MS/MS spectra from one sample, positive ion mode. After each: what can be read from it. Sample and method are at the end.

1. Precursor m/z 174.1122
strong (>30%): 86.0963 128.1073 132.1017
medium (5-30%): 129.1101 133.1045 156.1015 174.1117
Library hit: N-acetyl-l-leucine; C8H15NO3; [M+H]+; CC(=O)NC(CC(C)C)C(=O)O. Isomers are not excluded. Belongs to Carboxylic acids and derivatives. Retention time: 140 s.
Assigned peaks: 86.0963: C5H12N+ (C3H4O3 lost) | 128.1073: C7H14NO+ (CH2O2 lost) | 132.1017: C6H14NO2+ (C2H2O lost) | 156.1015: C8H14NO2+ (H2O lost) | 174.1117: C8H16NO3+ (precursor)

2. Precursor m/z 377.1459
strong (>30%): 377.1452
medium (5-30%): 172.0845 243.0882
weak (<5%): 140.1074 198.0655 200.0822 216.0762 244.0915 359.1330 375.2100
Level 3: C17H20N4O6 | [M+H]+ | Riboflavin or isomer | Cc1cc2nc3c(=O)[nH]c(=O)nc-3n(CC(O)C(O)C(O)CO)c2cc1C. Retention time: 141 s.
Assigned peaks: 198.0655: C11H8N3O+ | 200.0822: C11H10N3O+ | 243.0882: C12H11N4O2+ | 359.1330: C17H19N4O5+ (H2O lost) | 377.1452: C17H21N4O6+ (precursor)

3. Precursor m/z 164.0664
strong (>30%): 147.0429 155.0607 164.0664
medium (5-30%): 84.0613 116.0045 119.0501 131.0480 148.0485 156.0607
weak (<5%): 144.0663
Unassigned. Retention time: 144 s.

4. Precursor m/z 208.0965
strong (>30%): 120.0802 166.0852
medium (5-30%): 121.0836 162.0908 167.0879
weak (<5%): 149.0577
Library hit: N-acetylphenylalanine; C11H13NO3; [M+H]+; CC(=O)NC(Cc1ccccc1)C(=O)O. Regioisomers cannot be ruled out by MS2. Retention time: 147 s.
Assigned peaks: 120.0802: C8H10N+ phenylalanine immonium | 162.0908: C10H12NO+ (CH2O2 lost) | 166.0852: C9H12NO2+ (C2H2O lost)

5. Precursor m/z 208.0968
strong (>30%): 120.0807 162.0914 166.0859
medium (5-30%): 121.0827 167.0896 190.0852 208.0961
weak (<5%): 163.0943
Neutral formula C11H13NO3 ([M+H]+); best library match N-acetylphenylalanine, SMILES CC(=O)NC(Cc1ccccc1)C(=O)O. Belongs to Carboxylic acids and derivatives. Retention time: 148 s.
Assigned peaks: 120.0807: C8H10N+ phenylalanine immonium | 162.0914: C10H12NO+ (CH2O2 lost) | 166.0859: C9H12NO2+ (C2H2O lost) | 190.0852: C11H12NO2+ (H2O lost) | 208.0961: C11H14NO3+ (precursor)

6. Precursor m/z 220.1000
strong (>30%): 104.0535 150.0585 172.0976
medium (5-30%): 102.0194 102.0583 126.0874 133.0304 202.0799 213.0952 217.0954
Tentative: Met-C4:0 (C9H17NO3S, [M+H]+), OC(=O)C(CCSC)NC(=O)CCC, or a close isomer. Retention time: 150 s.
Assigned peaks: 104.0535: C4H10NS+ | 133.0304: C5H9O2S+ (C4H9NO lost) | 150.0585: C5H12NO2S+ (C4H6O lost) | 172.0976: C8H14NO3+ (CH4S lost)

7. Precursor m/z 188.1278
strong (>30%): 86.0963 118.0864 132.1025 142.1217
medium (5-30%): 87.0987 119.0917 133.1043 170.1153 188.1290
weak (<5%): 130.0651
C9H18NO3+; most likely C9H17NO3 as [M+H]+. No structure assigned. Retention time: 151 s.
Assigned peaks: 86.0963: C5H12N+ | 118.0864: C5H12NO2+ (C4H6O lost) | 132.1025: C6H14NO2+ (C3H4O lost) | 142.1217: C8H16NO+ (CH2O2 lost) | 188.1290: C9H18NO3+ (precursor)

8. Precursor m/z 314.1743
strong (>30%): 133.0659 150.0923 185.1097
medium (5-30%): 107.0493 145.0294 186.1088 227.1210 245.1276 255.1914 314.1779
Unassigned. Retention time: 158 s.

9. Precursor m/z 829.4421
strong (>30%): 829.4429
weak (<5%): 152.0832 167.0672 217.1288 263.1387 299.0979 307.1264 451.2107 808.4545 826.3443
No confident match or formula. Retention time: 159 s.

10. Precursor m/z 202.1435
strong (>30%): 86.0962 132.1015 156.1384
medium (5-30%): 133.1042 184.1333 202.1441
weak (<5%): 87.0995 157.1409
Ion formula C10H20NO3+; adduct and structure open. Likely class: Carboxylic acids and derivatives. Retention time: 164 s.
Assigned peaks: 86.0962: C5H12N+ | 132.1015: C6H14NO2+ (C4H6O lost) | 156.1384: C9H18NO+ (CH2O2 lost) | 184.1333: C10H18NO2+ (H2O lost) | 202.1441: C10H20NO3+ (precursor)

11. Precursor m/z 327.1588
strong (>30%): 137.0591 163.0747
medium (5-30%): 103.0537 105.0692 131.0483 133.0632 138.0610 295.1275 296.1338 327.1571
Ion formula C20H23O4+; adduct and structure open. Retention time: 165 s.
Assigned peaks: 103.0537: C8H7+ | 105.0692: C8H9+ | 131.0483: C9H7O+ | 137.0591: C8H9O2+ | 163.0747: C10H11O2+ | 327.1571: C20H23O4+ (precursor)

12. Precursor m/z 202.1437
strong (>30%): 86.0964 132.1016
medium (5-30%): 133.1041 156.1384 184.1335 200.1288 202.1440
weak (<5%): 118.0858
Ion formula C10H20NO3+; adduct and structure open. Retention time: 166 s.
Assigned peaks: 86.0964: C5H12N+ | 118.0858: C5H12NO2+ (C5H8O lost) | 132.1016: C6H14NO2+ (C4H6O lost) | 156.1384: C9H18NO+ (CH2O2 lost) | 184.1335: C10H18NO2+ (H2O lost) | 202.1440: C10H20NO3+ (precursor)

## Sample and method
Organism: Homo sapiens
Mass spectrometer: maXis
Study design: Fecal samples from a twin cohort were analysed by untargeted LC-MS to find non-invasive biomarkers of disease severity in non-alcoholic fatty liver disease. Healthy participants are compared with people with liver cirrhosis.
Material: feces
Extract: methanol-water (1:1)
Clinical group: healthy
Method: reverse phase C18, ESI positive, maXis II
Title: twin study
Tags: fecal, NAFLD, twins
Accession: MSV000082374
